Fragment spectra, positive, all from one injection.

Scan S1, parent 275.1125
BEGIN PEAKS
59.050 : 46 <C3H7O+>,
67.055 : 9 <C5H7+>,
71.050 : 8 <C4H7O+>,
79.055 : 9 <C6H7+>,
81.071 : 9 <C6H9+>,
83.050 : 7 <C5H7O+>,
95.050 : 45 <C6H7O+>,
123.044 : 19 <C7H7O2+>,
125.024 : 25 <C6H5O3+>,
139.039 : 88 <C7H7O3+>,
151.039 : 67 <C8H7O3+>,
165.055 : 100 <C9H9O3+>,
181.049 : 9 <C9H9O4+ (C3H10O3 lost)>,
183.065 : 8 <C9H11O4+ (C3H8O3 lost)>,
193.050 : 13 <C10H9O4+ (C2H10O3 lost)>,
211.060 : 8 <C10H11O5+ (C2H8O2 lost)>,
225.076 : 29 <C11H13O5+ (CH6O2 lost)>,
239.201 : 10
END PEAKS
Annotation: C12H19O7+; most likely C12H18O7 as [M+H]+. No structure assigned. Class: Prenol lipids. (p = 0.98). Collision energy 27.5.

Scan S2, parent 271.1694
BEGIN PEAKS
81.071 : 20 <C6H9+>,
91.055 : 23 <C7H7+>,
93.070 : 36 <C7H9+>,
95.086 : 19 <C7H11+>,
105.070 : 50 <C8H9+>,
107.086 : 21 <C8H11+>,
109.065 : 100 <C7H9O+>,
131.086 : 24 <C10H11+>,
135.081 : 50 <C9H11O+>,
143.086 : 32 <C11H11+>,
145.101 : 32 <C11H13+>,
165.070 : 20,
169.101 : 21 <C13H13+>,
171.117 : 44 <C13H15+>,
195.117 : 54 <C15H15+ (C3H8O2 lost)>,
211.149 : 28 <C16H19+ (C2H4O2 lost)>,
213.128 : 54 <C15H17O+ (C3H6O lost)>,
271.169 : 38 <C18H23O2+ (precursor)>
END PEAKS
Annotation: Composition C18H23O2+; not identified further. (p = 0.99). Collision energy 27.5.

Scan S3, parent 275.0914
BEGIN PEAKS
65.039 : 5 <C5H5+>,
91.055 : 4 <C7H7+>,
105.034 : 8 <C7H5O+>,
109.065 : 5 <C7H9O+>,
121.029 : 5 <C7H5O2+>,
133.029 : 9 <C8H5O2+>,
145.065 : 4 <C10H9O+>,
151.039 : 5 <C8H7O3+>,
153.055 : 27 <C8H9O3+>,
165.055 : 35 <C9H9O3+>,
173.060 : 5 <C11H9O2+>,
193.050 : 52 <C10H9O4+ (C5H6O lost)>,
215.071 : 4 <C13H11O3+ (C2H4O2 lost)>,
218.057 : 5 <C12H10O4+•>,
225.055 : 8 <C14H9O3+ (CH6O2 lost)>,
233.081 : 6 <C13H13O4+ (C2H2O lost)>,
243.066 : 8 <C14H11O4+ (CH4O lost)>,
275.092 : 100 <C15H15O5+ (precursor)>
END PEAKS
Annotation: C15H15O5+; most likely C15H14O5 as [M+H]+. No structure assigned. (p = 0.84). Collision energy 27.5.

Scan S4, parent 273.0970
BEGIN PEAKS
59.050 : 10 <C3H7O+>,
69.034 : 9 <C4H5O+>,
93.034 : 7 <C6H5O+>,
95.050 : 7 <C6H7O+>,
101.060 : 10 <C5H9O2+>,
107.050 : 9 <C7H7O+>,
121.029 : 12 <C7H5O2+>,
123.008 : 26,
135.045 : 10 <C8H7O2+>,
149.024 : 30 <C8H5O3+>,
155.034 : 9 <C7H7O4+>,
163.039 : 6 <C9H7O3+>,
167.034 : 68 <C8H7O4+>,
181.050 : 100 <C9H9O4+ (C3H8O3 lost)>,
209.045 : 9 <C10H9O5+ (C2H8O2 lost)>,
223.060 : 25 <C11H11O5+ (CH6O2 lost)>,
241.071 : 12 <C11H13O6+ (CH4O lost)>,
255.087 : 11 <C12H15O6+ (H2O lost)>
END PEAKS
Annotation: C12H17O7+; most likely C12H16O7 as [M+H]+. No structure assigned. (p = 0.93). Collision energy 27.5.
Structure candidates for C12H16O7 [M+H]+, most likely first: COC(=O)CC1C(C(=O)OC)=COC2COC(O)C21 (in silico) 0.13; not listed 0.87

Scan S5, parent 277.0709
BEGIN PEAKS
65.039 : 11 <C5H5+>,
93.034 : 16 <C6H5O+>,
97.029 : 13 <C5H5O2+>,
129.070 : 47 <C10H9+>,
137.023 : 17 <C7H5O3+>,
139.054 : 11 <C11H7+>,
141.070 : 15 <C11H9+>,
147.044 : 9 <C9H7O2+>,
157.065 : 44 <C11H9O+>,
173.060 : 15 <C11H9O2+>,
175.040 : 9 <C10H7O3+>,
175.076 : 55 <C11H11O2+>,
185.060 : 51 <C12H9O2+ (C2H4O4 lost)>,
203.070 : 35 <C12H11O3+ (C2H2O3 lost)>,
213.055 : 30 <C13H9O3+ (CH2O2 + H2O lost)>,
231.065 : 100 <C13H11O4+ (CH2O2 lost)>,
259.060 : 16 <C14H11O5+ (H2O lost)>,
277.070 : 97 <C14H13O6+ (precursor)>
END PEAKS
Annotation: C14H13O6+; most likely C14H12O6 as [M+H]+. No structure assigned. (p = 0.75). Collision energy 27.5.

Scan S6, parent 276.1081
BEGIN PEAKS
60.045 : 5 <C2H6NO+>,
67.055 : 6 <C5H7+>,
84.081 : 31 <C5H10N+>,
85.065 : 40 <C5H9O+>,
102.092 : 43 <C5H12NO+>,
112.076 : 13 <C6H10NO+>,
130.086 : 8 <C6H12NO2+>,
144.102 : 100 <C7H14NO2+>,
148.097 : 7 <C6H14NO3+>,
172.097 : 5 <C8H14NO3+>,
190.107 : 27 <C8H16NO4+ (C3H2O3 lost)>,
234.098 : 4 <C9H16NO6+ (C2H2O lost)>,
276.110 : 6 <C11H18NO7+ (precursor)>
END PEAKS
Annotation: Composition C11H18NO7+; not identified further. Class: Carboxylic acids and derivatives. (p = 0.97). Collision energy 27.5.

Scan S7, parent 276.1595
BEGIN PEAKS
57.034 : 6 <C3H5O+>,
67.055 : 4 <C5H7+>,
74.061 : 3 <C3H8NO+>,
100.076 : 20 <C5H10NO+>,
105.071 : 6 <C8H9+>,
132.081 : 3 <C9H10N+>,
133.089 : 5,
133.101 : 19 <C10H13+>,
148.112 : 66 <C10H14N+>,
204.174 : 3 <C14H22N+ (C2O3 lost)>,
217.146 : 4,
232.170 : 64 <C15H22NO+ (CO2 lost)>,
276.160 : 100 <C16H22NO3+ (precursor)>
END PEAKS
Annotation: Composition C16H22NO3+; not identified further. (p = 0.98). Collision energy 27.5.

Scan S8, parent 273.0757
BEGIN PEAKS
97.029 : 22 <C5H5O2+>,
161.060 : 5 <C10H9O2+>,
174.031 : 10 <C10H6O3+•>,
189.055 : 100 <C11H9O3+ (C4H4O2 lost)>,
215.070 : 7 <C13H11O3+ (C2H2O2 lost)>,
273.076 : 21 <C15H13O5+ (precursor)>
END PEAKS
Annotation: Composition C15H13O5+; not identified further. (p = 1.00). Collision energy 27.5.

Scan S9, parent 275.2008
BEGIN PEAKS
93.070 : 13 <C7H9+>,
95.086 : 12 <C7H11+>,
105.070 : 15 <C8H9+>,
107.086 : 19 <C8H11+>,
119.086 : 16 <C9H11+>,
121.102 : 49 <C9H13+>,
145.101 : 26 <C11H13+>,
147.117 : 49 <C11H15+>,
157.101 : 25 <C12H13+>,
183.117 : 14,
185.133 : 13 <C14H17+ (C4H10O2 lost)>,
189.164 : 15 <C14H21+ (C4H6O2 lost)>,
197.133 : 16 <C15H17+ (C3H10O2 lost)>,
199.148 : 36 <C15H19+ (C3H8O2 lost)>,
215.180 : 14 <C16H23+ (C2H4O2 lost)>,
239.180 : 43 <C18H23+ (2 H2O lost)>,
257.190 : 88 <C18H25O+ (H2O lost)>,
275.201 : 100 <C18H27O2+ (precursor)>
END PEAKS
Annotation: Composition C18H27O2+; not identified further. (p = 1.00). Collision energy 27.5.

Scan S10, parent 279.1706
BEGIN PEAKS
57.071 : 9 <C4H9+>,
69.071 : 9 <C5H9+>,
86.097 : 100 <C5H12N+>,
97.029 : 5 <C5H5O2+>,
120.081 : 8 <C8H10N+>,
147.044 : 18 <C9H7O2+>,
149.023 : 68 <C8H5O3+>,
166.086 : 5 <C9H12NO2+>,
279.171 : 5 <C15H23N2O3+ (precursor)>
END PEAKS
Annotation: C15H23N2O3+; most likely C15H22N2O3 as [M+H]+. No structure assigned. Class: Carboxylic acids and derivatives. (p = 0.97). Collision energy 27.5.
Structure candidates for C15H22N2O3 [M+H]+, most likely first: H-Ile-Phe, CCC(C)C(N)C(=O)NC(Cc1ccccc1)C(=O)O 0.17; H-Leu-Phe-OH, CC(C)CC(N)C(=O)NC(Cc1ccccc1)C(=O)O 0.06; not listed 0.77

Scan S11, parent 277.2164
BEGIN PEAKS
55.055 : 13 <C4H7+>,
67.055 : 30 <C5H7+>,
69.071 : 12 <C5H9+>,
79.055 : 28 <C6H7+>,
81.071 : 30 <C6H9+>,
91.055 : 18 <C7H7+>,
93.071 : 48 <C7H9+>,
95.086 : 28 <C7H11+>,
105.070 : 14 <C8H9+>,
107.086 : 26 <C8H11+>,
109.102 : 13 <C8H13+>,
119.086 : 11 <C9H11+>,
121.102 : 52 <C9H13+>,
133.101 : 12 <C10H13+>,
135.117 : 23 <C10H15+>,
149.133 : 9 <C11H17+>,
259.206 : 14 <C18H27O+ (H2O lost)>,
277.216 : 100 <C18H29O2+ (precursor)>
END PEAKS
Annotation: Composition C18H29O2+; not identified further. Class: Fatty Acyls. (p = 1.00). Collision energy 27.5.

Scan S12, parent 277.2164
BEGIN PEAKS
55.055 : 16 <C4H7+>,
67.055 : 30 <C5H7+>,
69.071 : 13 <C5H9+>,
79.055 : 63 <C6H7+>,
81.071 : 31 <C6H9+>,
83.086 : 8 <C6H11+>,
91.055 : 21 <C7H7+>,
93.070 : 100 <C7H9+>,
95.086 : 22 <C7H11+>,
105.070 : 12 <C8H9+>,
107.086 : 45 <C8H11+>,
109.102 : 14 <C8H13+>,
119.086 : 10 <C9H11+>,
121.101 : 38 <C9H13+>,
133.101 : 12 <C10H13+>,
135.117 : 52 <C10H15+>,
149.133 : 22 <C11H17+>,
277.216 : 83 <C18H29O2+ (precursor)>
END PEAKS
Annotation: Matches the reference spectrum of FA 18:3;O: C18H30O3, ion [M+H-H2O]+. (fatty acid). Collision energy 27.5.

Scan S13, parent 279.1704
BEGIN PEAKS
57.071 : 6 <C4H9+>,
86.097 : 100 <C5H12N+>,
119.049 : 5 <C8H7O+>,
120.081 : 39 <C8H10N+>,
147.044 : 28 <C9H7O2+>,
149.023 : 43 <C8H5O3+>,
166.087 : 11 <C9H12NO2+>,
279.170 : 8 <C15H23N2O3+ (precursor)>
END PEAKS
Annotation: C15H23N2O3+; most likely C15H22N2O3 as [M+H]+. No structure assigned. Class: Carboxylic acids and derivatives. (p = 0.96). Collision energy 27.5.
Structure candidates for C15H22N2O3 [M+H]+, most likely first: H-Ile-Phe, CCC(C)C(N)C(=O)NC(Cc1ccccc1)C(=O)O 0.17; H-Leu-Phe-OH, CC(C)CC(N)C(=O)NC(Cc1ccccc1)C(=O)O 0.06; not listed 0.77

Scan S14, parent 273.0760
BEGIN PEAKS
97.029 : 22 <C5H5O2+>,
161.060 : 5 <C10H9O2+>,
174.031 : 10 <C10H6O3+•>,
189.055 : 100 <C11H9O3+ (C4H4O2 lost)>,
215.070 : 7 <C13H11O3+ (C2H2O2 lost)>,
273.076 : 24 <C15H13O5+ (precursor)>
END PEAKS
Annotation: Composition C15H13O5+; not identified further. (p = 1.00). Collision energy 27.5.

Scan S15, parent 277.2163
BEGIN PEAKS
55.055 : 15 <C4H7+>,
67.055 : 29 <C5H7+>,
69.071 : 14 <C5H9+>,
79.055 : 69 <C6H7+>,
81.071 : 33 <C6H9+>,
91.055 : 27 <C7H7+>,
93.070 : 100 <C7H9+>,
95.086 : 22 <C7H11+>,
105.070 : 15 <C8H9+>,
107.086 : 48 <C8H11+>,
109.101 : 12 <C8H13+>,
119.086 : 11 <C9H11+>,
121.101 : 43 <C9H13+>,
133.101 : 11 <C10H13+>,
135.117 : 48 <C10H15+>,
147.117 : 7 <C11H15+>,
149.133 : 19 <C11H17+>,
277.216 : 76 <C18H29O2+ (precursor)>
END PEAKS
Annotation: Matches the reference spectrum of FA 18:3;O: C18H30O3, ion [M+H-H2O]+. Compound class: fatty acid. Collision energy 27.5.

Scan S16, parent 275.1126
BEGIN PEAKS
59.050 : 4 <C3H7O+>,
95.050 : 23 <C6H7O+>,
111.044 : 5 <C6H7O2+>,
123.044 : 9 <C7H7O2+>,
125.023 : 11 <C6H5O3+>,
137.060 : 5 <C8H9O2+>,
139.039 : 100 <C7H7O3+>,
151.039 : 35 <C8H7O3+>,
165.055 : 52 <C9H9O3+>,
181.049 : 6 <C9H9O4+ (C3H10O3 lost)>,
183.065 : 10 <C9H11O4+ (C3H8O3 lost)>,
193.050 : 7 <C10H9O4+ (C2H10O3 lost)>,
211.060 : 9 <C10H11O5+ (C2H8O2 lost)>,
225.076 : 50 <C11H13O5+ (CH6O2 lost)>,
243.086 : 5 <C11H15O6+ (CH4O lost)>
END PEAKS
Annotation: C12H19O7+; most likely C12H18O7 as [M+H]+. No structure assigned. Class: Prenol lipids. (p = 0.99). Collision energy 27.5.

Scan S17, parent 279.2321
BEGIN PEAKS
55.055 : 19 <C4H7+>,
67.055 : 86 <C5H7+>,
69.071 : 22 <C5H9+>,
79.055 : 25 <C6H7+>,
81.071 : 100 <C6H9+>,
83.086 : 15 <C6H11+>,
91.055 : 13 <C7H7+>,
93.071 : 28 <C7H9+>,
95.086 : 88 <C7H11+>,
107.086 : 18 <C8H11+>,
109.102 : 40 <C8H13+>,
119.086 : 10 <C9H11+>,
121.102 : 22 <C9H13+>,
123.117 : 17 <C9H15+>,
135.117 : 16 <C10H15+>,
149.024 : 14,
261.222 : 22 <C18H29O+ (H2O lost)>,
279.232 : 70 <C18H31O2+ (precursor)>
END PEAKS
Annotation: Composition C18H31O2+; not identified further. Class: Fatty Acyls. (p = 1.00). Collision energy 27.5.

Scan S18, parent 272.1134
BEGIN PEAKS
65.039 : 4 <C5H5+>,
69.034 : 5 <C4H5O+>,
85.029 : 12 <C4H5O2+>,
92.050 : 59 <C6H6N+>,
93.058 : 5,
94.066 : 9 <C6H8N+>,
97.029 : 5 <C5H5O2+>,
98.976 : 6,
110.060 : 100 <C6H8NO+>,
272.113 : 36 <C12H18NO6+ (precursor)>
END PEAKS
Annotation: C12H18NO6+; most likely C12H17NO6 as [M+H]+. No structure assigned. (p = 0.96). Collision energy 27.5.

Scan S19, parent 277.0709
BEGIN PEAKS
93.034 : 13 <C6H5O+>,
97.029 : 9 <C5H5O2+>,
128.062 : 7,
129.070 : 34 <C10H9+>,
137.024 : 15 <C7H5O3+>,
141.070 : 12 <C11H9+>,
157.065 : 33 <C11H9O+>,
169.065 : 9 <C12H9O+>,
173.060 : 13 <C11H9O2+>,
175.039 : 8 <C10H7O3+>,
175.076 : 48 <C11H11O2+>,
185.060 : 44 <C12H9O2+ (C2H4O4 lost)>,
201.055 : 9 <C12H9O3+ (C2H4O3 lost)>,
203.070 : 30 <C12H11O3+ (C2H2O3 lost)>,
213.055 : 25 <C13H9O3+ (CH2O2 + H2O lost)>,
231.065 : 81 <C13H11O4+ (CH2O2 lost)>,
259.061 : 13 <C14H11O5+ (H2O lost)>,
277.070 : 100 <C14H13O6+ (precursor)>
END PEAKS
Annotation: C14H13O6+; most likely C14H12O6 as [M+H]+. No structure assigned. (p = 0.75). Collision energy 27.5.

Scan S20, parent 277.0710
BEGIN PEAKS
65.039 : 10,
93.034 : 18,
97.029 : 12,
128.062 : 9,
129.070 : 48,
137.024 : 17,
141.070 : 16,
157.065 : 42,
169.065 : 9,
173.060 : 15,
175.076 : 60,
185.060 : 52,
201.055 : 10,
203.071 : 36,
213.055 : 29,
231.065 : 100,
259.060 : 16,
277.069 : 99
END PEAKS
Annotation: Not annotated. Collision energy 27.5.

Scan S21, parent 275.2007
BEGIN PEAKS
55.055 : 12 <C4H7+>,
67.055 : 15 <C5H7+>,
79.055 : 14 <C6H7+>,
81.071 : 17 <C6H9+>,
91.055 : 40 <C7H7+>,
93.070 : 15 <C7H9+>,
95.086 : 11 <C7H11+>,
105.070 : 56 <C8H9+>,
107.086 : 10 <C8H11+>,
119.086 : 33 <C9H11+>,
131.086 : 15 <C10H11+>,
133.101 : 39 <C10H13+>,
145.101 : 15 <C11H13+>,
147.117 : 19 <C11H15+>,
217.026 : 10,
252.047 : 12,
257.190 : 10 <C18H25O+ (H2O lost)>,
275.201 : 100 <C18H27O2+ (precursor)>
END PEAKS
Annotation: Composition C18H27O2+; not identified further. Class: Fatty Acyls. (p = 1.00). Collision energy 27.5.

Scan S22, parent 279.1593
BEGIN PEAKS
79.055 : 16 <C6H7+>,
81.071 : 22 <C6H9+>,
91.055 : 25 <C7H7+>,
93.071 : 50 <C7H9+>,
98.976 : 25,
105.070 : 38 <C8H9+>,
107.086 : 44 <C8H11+>,
119.086 : 28 <C9H11+>,
121.065 : 16 <C8H9O+>,
131.086 : 20 <C10H11+>,
133.101 : 29 <C10H13+>,
135.117 : 16 <C10H15+>,
145.101 : 24 <C11H13+>,
147.117 : 19 <C11H15+>,
149.024 : 58 <C8H5O3+>,
159.117 : 20 <C12H15+>,
261.149 : 40 <C16H21O3+ (H2O lost)>,
279.159 : 100 <C16H23O4+ (precursor)>
END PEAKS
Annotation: Composition C16H23O4+; not identified further. (p = 0.99). Collision energy 27.5.

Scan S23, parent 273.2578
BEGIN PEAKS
67.055 : 20 <C5H7+>,
69.071 : 36 <C5H9+>,
81.071 : 56 <C6H9+>,
93.070 : 38 <C7H9+>,
95.086 : 59 <C7H11+>,
105.070 : 24 <C8H9+>,
107.086 : 49 <C8H11+>,
109.102 : 45 <C8H13+>,
119.086 : 21 <C9H11+>,
121.101 : 34 <C9H13+>,
123.117 : 37 <C9H15+>,
135.117 : 27 <C10H15+>,
149.133 : 35 <C11H17+>,
161.133 : 22 <C12H17+>,
163.148 : 20 <C12H19+>,
177.164 : 19 <C13H21+ (C7H12 lost)>,
217.195 : 23 <C16H25+ (C4H8 lost)>,
273.258 : 100 <C20H33+ (precursor)>
END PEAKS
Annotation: Composition C20H33+; not identified further. (p = 1.00). Collision energy 27.5.

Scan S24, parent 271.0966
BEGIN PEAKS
91.055 : 10 <C7H7+>,
119.050 : 8 <C8H7O+>,
137.060 : 6 <C8H9O2+>,
152.062 : 5,
153.070 : 23 <C12H9+>,
155.086 : 13 <C12H11+>,
165.070 : 56 <C13H9+>,
168.057 : 9 <C12H8O+•>,
181.065 : 13 <C13H9O+ (C3H6O3 lost)>,
182.073 : 6 <C13H10O+•>,
183.081 : 28 <C13H11O+ (C3H4O3 lost)>,
193.063 : 9,
196.052 : 6 <C13H8O2+•>,
197.060 : 6 <C13H9O2+ (C3H6O2 lost)>,
211.076 : 36 <C14H11O2+ (C2H4O2 lost)>,
221.060 : 11 <C15H9O2+ (CH6O2 lost)>,
239.070 : 8 <C15H11O3+ (CH4O lost)>,
271.097 : 100 <C16H15O4+ (precursor)>
END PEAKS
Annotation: C16H15O4+; most likely C16H14O4 as [M+H]+. No structure assigned. (p = 0.88). Collision energy 27.5.
Structure candidates for C16H14O4 [M+H]+, most likely first: COc1cc(C=Cc2ccc(O)c(C=O)c2)ccc1O 0.09; COc1cc(C=Cc2ccc(O)cc2)cc(C=O)c1O (in silico) 0.04; not listed 0.87

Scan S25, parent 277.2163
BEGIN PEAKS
55.055 : 14 <C4H7+>,
67.055 : 37 <C5H7+>,
69.071 : 17 <C5H9+>,
79.055 : 68 <C6H7+>,
81.071 : 41 <C6H9+>,
91.055 : 30 <C7H7+>,
93.071 : 91 <C7H9+>,
95.086 : 34 <C7H11+>,
98.976 : 10,
105.070 : 19 <C8H9+>,
107.086 : 46 <C8H11+>,
109.102 : 16 <C8H13+>,
119.086 : 14 <C9H11+>,
121.101 : 46 <C9H13+>,
133.101 : 15 <C10H13+>,
135.117 : 52 <C10H15+>,
149.133 : 22 <C11H17+>,
277.216 : 100 <C18H29O2+ (precursor)>
END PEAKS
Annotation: Composition C18H29O2+; not identified further. Class: Fatty Acyls. (p = 1.00). Collision energy 27.5.

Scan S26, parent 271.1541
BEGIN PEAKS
81.071 : 33 <C6H9+>,
93.071 : 31 <C7H9+>,
95.086 : 20 <C7H11+>,
105.070 : 34 <C8H9+>,
107.086 : 34 <C8H11+>,
119.086 : 23 <C9H11+>,
121.065 : 22 <C8H9O+>,
121.101 : 27 <C9H13+>,
123.117 : 28 <C9H15+>,
147.117 : 90 <C11H15+>,
151.039 : 26,
165.070 : 23,
165.128 : 100 <C11H17O+>,
183.138 : 24 <C11H19O2+ (C3H4O3 lost)>,
211.076 : 21,
229.144 : 64 <C12H21O4+ (C2H2O lost)>,
235.134 : 31 <C14H19O3+ (2 H2O lost)>,
253.144 : 50 <C14H21O4+ (H2O lost)>
END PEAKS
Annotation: C14H23O5+; most likely C14H22O5 as [M+H]+. No structure assigned. (p = 0.89). Collision energy 27.5.

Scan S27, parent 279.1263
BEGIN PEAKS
57.071 : 14 <C4H9+>,
71.050 : 15 <C4H7O+>,
79.055 : 12 <C6H7+>,
81.071 : 78 <C6H9+>,
93.071 : 9 <C7H9+>,
95.050 : 6 <C6H7O+>,
107.086 : 8 <C8H11+>,
109.065 : 8 <C7H9O+>,
109.102 : 11 <C8H13+>,
120.081 : 11,
137.097 : 9 <C9H13O+>,
147.044 : 13 <C9H7O2+>,
149.024 : 100,
151.112 : 35 <C10H15O+>,
153.128 : 11 <C10H17O+>,
243.105 : 55 <C12H19O3S+ (2 H2O lost)>,
261.116 : 39 <C12H21O4S+ (H2O lost)>,
279.127 : 11 <C12H23O5S+ (precursor)>
END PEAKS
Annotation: Ion C12H23O5S+; neutral C12H22O5S, RDBE 2; structure open. Collision energy 27.5.

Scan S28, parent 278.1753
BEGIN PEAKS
57.071 : 2 <C4H9+>,
67.055 : 4 <C5H7+>,
85.065 : 7 <C5H9O+>,
148.112 : 36 <C10H14N+>,
232.170 : 45 <C15H22NO+ (CH2O2 lost)>,
278.175 : 100 <C16H24NO3+ (precursor)>
END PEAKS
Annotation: Composition C16H24NO3+; not identified further. (p = 0.96). Collision energy 27.5.

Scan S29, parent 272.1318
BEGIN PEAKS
58.996 : 4 <C2H3S+>,
71.050 : 7 <C4H7O+>,
81.071 : 4 <C6H9+>,
86.007 : 11 <C3H4NS+>,
88.040 : 9 <C3H6NO2+>,
99.081 : 6 <C6H11O+>,
102.038 : 5 <C4H8NS+>,
113.042 : 5 <C6H9S+>,
114.038 : 9 <C5H8NS+>,
128.053 : 31 <C6H10NS+>,
132.012 : 9 <C4H6NO2S+>,
140.053 : 34 <C7H10NS+>,
151.112 : 5 <C10H15O+>,
174.059 : 26 <C7H12NO2S+ (C6H10O lost)>,
186.059 : 66 <C8H12NO2S+ (C5H10O lost)>,
226.126 : 5 <C12H20NOS+ (CH2O2 lost)>,
254.121 : 4 <C13H20NO2S+ (H2O lost)>,
272.132 : 100 <C13H22NO3S+ (precursor)>
END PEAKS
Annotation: C13H22NO3S+; most likely C13H21NO3S as [M+H]+. No structure assigned. (p = 0.86). Collision energy 27.5.

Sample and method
Species named by the depositors: Osmanthus fragrans
Instrument: Q Exactive
Project: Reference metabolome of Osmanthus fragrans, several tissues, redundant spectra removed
